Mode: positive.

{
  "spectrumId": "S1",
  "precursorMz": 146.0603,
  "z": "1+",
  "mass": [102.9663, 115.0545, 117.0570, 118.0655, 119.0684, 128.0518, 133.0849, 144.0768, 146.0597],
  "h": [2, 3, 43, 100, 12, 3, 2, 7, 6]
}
Composition C9H8NO+; not identified further. Possibly formed in the source. Elutes at 2.0 min. Energy setting: 15.

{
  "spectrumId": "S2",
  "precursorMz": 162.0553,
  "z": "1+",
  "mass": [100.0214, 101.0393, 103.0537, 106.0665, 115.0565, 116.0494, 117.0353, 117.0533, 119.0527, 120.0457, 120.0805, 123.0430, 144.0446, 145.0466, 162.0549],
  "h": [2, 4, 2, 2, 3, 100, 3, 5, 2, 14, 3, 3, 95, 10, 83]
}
C9H8NO2+; most likely C9H7NO2 as [M+H]+. No structure assigned. Elutes at 2.0 min. Energy setting: 15.
Structure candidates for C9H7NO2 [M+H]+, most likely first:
  2,4-Quinolinediol, Oc1cc(O)c2ccccc2n1 (0.17)
  2,8-Quinolinediol, O=c1ccc2cccc(O)c2[nH]1 (0.06)
  quinoline-2,6-diol, Oc1ccc2nc(O)ccc2c1 (0.04)
  7-hydroxy-1H-quinolin-2-one, O=c1ccc2ccc(O)cc2[nH]1 (0.04)
  something else (0.69)

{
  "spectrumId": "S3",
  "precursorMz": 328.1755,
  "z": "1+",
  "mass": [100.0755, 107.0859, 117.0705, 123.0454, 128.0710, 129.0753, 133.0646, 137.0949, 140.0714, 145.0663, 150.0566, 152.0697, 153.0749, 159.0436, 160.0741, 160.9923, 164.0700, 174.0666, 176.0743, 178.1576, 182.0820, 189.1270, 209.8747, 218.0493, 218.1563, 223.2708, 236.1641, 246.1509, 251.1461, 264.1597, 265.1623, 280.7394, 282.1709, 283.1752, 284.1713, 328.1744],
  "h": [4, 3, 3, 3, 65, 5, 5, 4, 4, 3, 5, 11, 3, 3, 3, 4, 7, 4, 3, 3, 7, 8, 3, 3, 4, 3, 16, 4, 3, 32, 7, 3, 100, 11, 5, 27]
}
C16H26NO6+; most likely C16H25NO6 as [M+H]+. No structure assigned. Likely class: Carboxylic acids and derivatives. Elutes at 2.5 min. Energy setting: 15.

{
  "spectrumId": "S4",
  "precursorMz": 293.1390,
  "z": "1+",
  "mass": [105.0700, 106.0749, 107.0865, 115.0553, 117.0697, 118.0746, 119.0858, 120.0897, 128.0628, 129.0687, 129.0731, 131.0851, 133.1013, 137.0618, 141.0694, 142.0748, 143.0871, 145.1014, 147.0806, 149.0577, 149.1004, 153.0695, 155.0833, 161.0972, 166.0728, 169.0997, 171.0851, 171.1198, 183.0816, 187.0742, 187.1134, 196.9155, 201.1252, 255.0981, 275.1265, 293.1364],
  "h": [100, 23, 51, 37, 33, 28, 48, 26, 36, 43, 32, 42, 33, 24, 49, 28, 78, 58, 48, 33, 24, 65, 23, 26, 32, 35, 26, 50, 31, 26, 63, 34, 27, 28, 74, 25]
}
Ion formula probably C16H21O5+. Elutes at 4.4 min. Energy setting: 15.

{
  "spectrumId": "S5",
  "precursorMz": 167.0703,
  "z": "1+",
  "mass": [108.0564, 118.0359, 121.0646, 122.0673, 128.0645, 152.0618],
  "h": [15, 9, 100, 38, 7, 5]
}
C9H11O3+; most likely C9H10O3 as [M+H]+. No structure assigned. Elutes at 4.7 min. Energy setting: 15.
Structure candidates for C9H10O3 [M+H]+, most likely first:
  3-Methoxyphenylacetic acid, COc1cccc(CC(=O)O)c1 (0.21)
  something else (0.79)

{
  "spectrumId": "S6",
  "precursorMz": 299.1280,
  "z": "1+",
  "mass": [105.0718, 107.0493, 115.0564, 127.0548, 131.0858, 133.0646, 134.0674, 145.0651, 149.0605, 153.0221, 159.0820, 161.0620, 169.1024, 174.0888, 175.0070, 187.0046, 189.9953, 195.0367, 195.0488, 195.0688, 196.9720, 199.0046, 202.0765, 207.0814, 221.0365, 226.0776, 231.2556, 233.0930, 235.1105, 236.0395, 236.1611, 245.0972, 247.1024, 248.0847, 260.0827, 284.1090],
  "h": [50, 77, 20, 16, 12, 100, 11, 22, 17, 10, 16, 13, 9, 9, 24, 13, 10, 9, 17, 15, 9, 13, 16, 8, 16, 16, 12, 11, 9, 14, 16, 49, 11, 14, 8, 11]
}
Composition C18H19O4+; not identified further. Elutes at 5.3 min. Energy setting: 15.
Structure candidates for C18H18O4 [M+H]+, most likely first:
  Enterolactone, O=C1OCC(Cc2cccc(O)c2)C1Cc1cccc(O)c1 (0.26)
  3,4-bis[(4-hydroxyphenyl)methyl]oxolan-2-one, O=C1OCC(Cc2ccc(O)cc2)C1Cc1ccc(O)cc1 (0.08)
  something else (0.66)

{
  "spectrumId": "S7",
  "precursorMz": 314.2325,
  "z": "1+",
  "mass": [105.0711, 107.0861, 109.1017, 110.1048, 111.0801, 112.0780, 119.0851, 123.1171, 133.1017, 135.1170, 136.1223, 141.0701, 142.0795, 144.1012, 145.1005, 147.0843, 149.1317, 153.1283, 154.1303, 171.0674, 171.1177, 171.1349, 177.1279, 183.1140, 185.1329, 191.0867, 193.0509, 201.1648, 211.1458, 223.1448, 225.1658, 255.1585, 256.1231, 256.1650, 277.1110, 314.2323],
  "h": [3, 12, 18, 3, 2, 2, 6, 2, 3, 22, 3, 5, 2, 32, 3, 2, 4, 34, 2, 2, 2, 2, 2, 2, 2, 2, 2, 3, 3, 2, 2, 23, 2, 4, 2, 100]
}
Composition C17H32NO4+; not identified further. Elutes at 6.5 min. Energy setting: 15.

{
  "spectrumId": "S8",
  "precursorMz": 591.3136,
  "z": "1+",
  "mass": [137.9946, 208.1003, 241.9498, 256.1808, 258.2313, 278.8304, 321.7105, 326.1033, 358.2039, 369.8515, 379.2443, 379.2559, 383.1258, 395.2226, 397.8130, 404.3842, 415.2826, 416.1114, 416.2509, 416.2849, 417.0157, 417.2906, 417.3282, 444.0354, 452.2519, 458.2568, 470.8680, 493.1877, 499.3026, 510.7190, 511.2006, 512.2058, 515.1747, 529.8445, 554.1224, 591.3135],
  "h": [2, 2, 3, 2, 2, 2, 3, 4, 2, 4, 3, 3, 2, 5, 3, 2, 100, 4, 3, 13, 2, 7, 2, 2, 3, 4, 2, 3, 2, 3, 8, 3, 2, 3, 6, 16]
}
Composition C30H48NaO10+; not identified further. Elutes at 7.3 min. Energy setting: 15.

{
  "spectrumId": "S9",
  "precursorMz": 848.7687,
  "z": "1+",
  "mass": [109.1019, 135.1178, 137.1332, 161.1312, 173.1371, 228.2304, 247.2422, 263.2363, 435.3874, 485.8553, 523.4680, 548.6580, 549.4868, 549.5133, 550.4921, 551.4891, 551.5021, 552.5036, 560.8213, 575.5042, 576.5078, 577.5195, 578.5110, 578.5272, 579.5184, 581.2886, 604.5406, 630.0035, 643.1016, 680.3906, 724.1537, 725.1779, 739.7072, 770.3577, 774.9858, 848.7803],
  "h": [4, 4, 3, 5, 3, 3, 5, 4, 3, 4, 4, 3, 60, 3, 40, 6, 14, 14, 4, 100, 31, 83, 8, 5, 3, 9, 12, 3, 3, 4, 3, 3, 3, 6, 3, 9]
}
Level 3: TG 50:2 | C53H98O6 | [M+NH4]+. Elutes at 9.6 min. Energy setting: 15.

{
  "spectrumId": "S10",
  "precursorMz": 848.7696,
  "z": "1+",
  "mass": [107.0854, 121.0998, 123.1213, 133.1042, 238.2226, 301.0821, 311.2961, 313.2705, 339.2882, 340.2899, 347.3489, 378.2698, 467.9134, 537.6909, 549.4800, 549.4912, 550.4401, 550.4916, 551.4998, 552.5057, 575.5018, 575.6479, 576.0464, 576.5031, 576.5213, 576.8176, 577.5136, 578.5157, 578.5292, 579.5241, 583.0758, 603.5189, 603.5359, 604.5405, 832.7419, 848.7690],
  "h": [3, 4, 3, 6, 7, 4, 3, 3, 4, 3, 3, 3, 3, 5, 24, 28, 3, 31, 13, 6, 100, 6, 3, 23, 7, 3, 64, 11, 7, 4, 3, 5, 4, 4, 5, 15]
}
Composition C53H102NO6+; not identified further. Elutes at 10.2 min. Energy setting: 15.

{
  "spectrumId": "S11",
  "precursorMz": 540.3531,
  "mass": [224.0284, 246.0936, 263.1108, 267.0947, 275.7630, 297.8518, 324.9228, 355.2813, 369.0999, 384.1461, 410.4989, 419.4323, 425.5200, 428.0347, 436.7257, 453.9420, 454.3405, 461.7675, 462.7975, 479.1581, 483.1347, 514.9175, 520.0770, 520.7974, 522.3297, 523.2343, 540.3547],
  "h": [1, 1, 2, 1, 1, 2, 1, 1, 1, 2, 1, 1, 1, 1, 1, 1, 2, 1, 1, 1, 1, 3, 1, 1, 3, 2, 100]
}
No confident match or formula. Elutes at 10.3 min. Energy setting: 15.

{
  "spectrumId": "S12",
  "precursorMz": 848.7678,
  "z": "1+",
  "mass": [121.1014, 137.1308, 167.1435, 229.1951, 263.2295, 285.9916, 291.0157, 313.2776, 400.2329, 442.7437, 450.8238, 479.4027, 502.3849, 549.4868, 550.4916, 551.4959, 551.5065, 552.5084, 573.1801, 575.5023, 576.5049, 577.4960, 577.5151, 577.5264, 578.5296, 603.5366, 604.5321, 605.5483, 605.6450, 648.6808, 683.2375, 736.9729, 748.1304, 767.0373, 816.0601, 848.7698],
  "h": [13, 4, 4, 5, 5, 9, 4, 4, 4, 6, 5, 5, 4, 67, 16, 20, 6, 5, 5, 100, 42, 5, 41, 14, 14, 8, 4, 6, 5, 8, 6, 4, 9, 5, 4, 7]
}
Composition C53H102NO6+; not identified further. Elutes at 11.1 min. Energy setting: 15.

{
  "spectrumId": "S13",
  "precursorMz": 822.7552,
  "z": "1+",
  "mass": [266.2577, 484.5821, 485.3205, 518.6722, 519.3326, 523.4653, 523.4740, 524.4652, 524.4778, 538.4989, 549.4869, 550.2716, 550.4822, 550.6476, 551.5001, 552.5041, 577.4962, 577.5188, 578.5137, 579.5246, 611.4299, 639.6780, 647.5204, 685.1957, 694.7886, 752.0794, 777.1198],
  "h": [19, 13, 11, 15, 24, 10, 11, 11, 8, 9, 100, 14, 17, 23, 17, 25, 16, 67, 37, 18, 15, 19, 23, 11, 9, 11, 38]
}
Composition C51H100NO6+; not identified further. Elutes at 12.6 min. Energy setting: 15.

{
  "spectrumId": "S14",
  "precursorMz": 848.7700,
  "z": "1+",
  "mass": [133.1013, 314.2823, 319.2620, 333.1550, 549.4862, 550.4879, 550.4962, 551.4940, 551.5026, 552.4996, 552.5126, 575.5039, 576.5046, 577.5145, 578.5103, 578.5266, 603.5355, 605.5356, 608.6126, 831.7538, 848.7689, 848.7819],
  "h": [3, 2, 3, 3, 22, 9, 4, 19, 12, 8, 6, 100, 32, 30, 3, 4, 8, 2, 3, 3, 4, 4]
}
Lipid: TG 50:2 (C53H98O6, [M+NH4]+). Elutes at 13.3 min. Energy setting: 15.

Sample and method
Acquired on: Waters SYNAPT G2-S
